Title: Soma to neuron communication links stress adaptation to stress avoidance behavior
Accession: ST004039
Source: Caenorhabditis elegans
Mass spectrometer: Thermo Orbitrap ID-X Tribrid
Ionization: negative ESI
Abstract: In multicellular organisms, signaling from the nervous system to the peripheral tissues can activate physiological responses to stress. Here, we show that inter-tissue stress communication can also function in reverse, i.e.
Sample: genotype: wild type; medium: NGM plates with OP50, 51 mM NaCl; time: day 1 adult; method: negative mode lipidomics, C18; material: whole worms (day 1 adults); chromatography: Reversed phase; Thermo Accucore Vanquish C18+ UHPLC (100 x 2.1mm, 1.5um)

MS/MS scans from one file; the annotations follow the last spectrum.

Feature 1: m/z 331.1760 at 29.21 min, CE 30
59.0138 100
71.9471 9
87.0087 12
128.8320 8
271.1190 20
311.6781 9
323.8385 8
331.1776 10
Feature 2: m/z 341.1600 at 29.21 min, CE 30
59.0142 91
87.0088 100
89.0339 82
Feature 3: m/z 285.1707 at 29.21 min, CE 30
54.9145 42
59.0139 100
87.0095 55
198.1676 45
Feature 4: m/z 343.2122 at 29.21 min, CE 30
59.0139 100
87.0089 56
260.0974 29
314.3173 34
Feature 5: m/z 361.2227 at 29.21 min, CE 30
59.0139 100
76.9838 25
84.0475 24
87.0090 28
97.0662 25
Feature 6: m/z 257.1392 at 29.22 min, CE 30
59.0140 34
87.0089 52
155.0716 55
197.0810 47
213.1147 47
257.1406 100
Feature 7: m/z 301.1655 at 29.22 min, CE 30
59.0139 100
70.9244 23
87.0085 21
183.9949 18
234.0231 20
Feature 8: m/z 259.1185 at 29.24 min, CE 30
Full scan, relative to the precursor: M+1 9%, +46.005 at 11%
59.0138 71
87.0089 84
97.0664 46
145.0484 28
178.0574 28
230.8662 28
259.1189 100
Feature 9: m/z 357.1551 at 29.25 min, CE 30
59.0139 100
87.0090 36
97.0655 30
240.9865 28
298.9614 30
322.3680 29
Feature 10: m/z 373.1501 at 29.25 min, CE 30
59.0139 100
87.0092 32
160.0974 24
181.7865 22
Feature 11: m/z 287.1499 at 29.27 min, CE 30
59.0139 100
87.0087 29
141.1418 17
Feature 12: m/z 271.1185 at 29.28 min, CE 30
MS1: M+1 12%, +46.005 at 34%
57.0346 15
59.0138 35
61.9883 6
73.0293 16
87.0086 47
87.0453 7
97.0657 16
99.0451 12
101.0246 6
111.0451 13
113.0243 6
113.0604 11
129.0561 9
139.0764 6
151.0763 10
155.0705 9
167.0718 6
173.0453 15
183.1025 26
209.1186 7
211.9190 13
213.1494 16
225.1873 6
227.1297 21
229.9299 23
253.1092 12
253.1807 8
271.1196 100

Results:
1 (331.1760): The ion is C16H27O7-. Estimated probability 0.98.
Peaks: 59.0138 C2H3O2-; 87.0087 C3H3O3-; 271.1190 C13H19O6-; 331.1776 precursor
2 (341.1600): The ion is C17H25O7-.
Peaks: 59.0142 C2H3O2-; 87.0088 C3H3O3-
3 (285.1707): The ion is C15H25O5-. Estimated probability 0.92.
Peaks: 59.0139 C2H3O2-; 87.0095 C3H3O3-
4 (343.2122): The ion is C18H31O6-. Estimated probability 0.98.
Peaks: 59.0139 C2H3O2-; 87.0089 C3H3O3-
5 (361.2227): The ion is C18H33O7-. Estimated probability 0.98.
Peaks: 59.0139 C2H3O2-; 87.0090 C3H3O3-; 97.0662 C6H9O-
6 (257.1392): The ion is C13H21O5-. Estimated probability 0.96.
Peaks: 59.0140 C2H3O2-; 87.0089 C3H3O3-; 155.0716 C8H11O3-; 197.0810 C10H13O4-; 257.1406 precursor
7 (301.1655): The ion is C15H25O6-.
Peaks: 59.0139 C2H3O2-; 87.0085 C3H3O3-
8 (259.1185): The ion is C12H19O6-. Estimated probability 0.99.
Peaks: 59.0138 C2H3O2-; 87.0089 C3H3O3-; 97.0664 C6H9O-; 259.1189 precursor
9 (357.1551): The ion is C17H25O8-.
Peaks: 59.0139 C2H3O2-; 87.0090 C3H3O3-; 97.0655 C6H9O-
10 (373.1501): The ion is C17H25O9-. Estimated probability 0.91.
Peaks: 59.0139 C2H3O2-; 87.0092 C3H3O3-
11 (287.1499): The ion is C14H23O6-. Estimated probability 0.92.
Peaks: 59.0139 C2H3O2-; 87.0087 C3H3O3-
12 (271.1185): The ion is C13H19O6-. Estimated probability 0.98.
Peaks: 57.0346 C3H5O-; 59.0138 C2H3O2-; 73.0293 C3H5O2-; 87.0086 C3H3O3-; 87.0453 C4H7O2-; 97.0657 C6H9O-; 99.0451 C5H7O2-; 101.0246 C4H5O3-; 111.0451 C6H7O2-; 113.0243 C5H5O3-; 113.0604 C6H9O2-; 129.0561 C6H9O3-; 139.0764 C8H11O2-; 151.0763 C9H11O2-; 155.0705 C8H11O3-; 167.0718 C9H11O3-; 173.0453 C7H9O5-; 183.1025 C10H15O3-; 209.1186 C12H17O3-; 227.1297 C12H19O4-; 271.1196 precursor
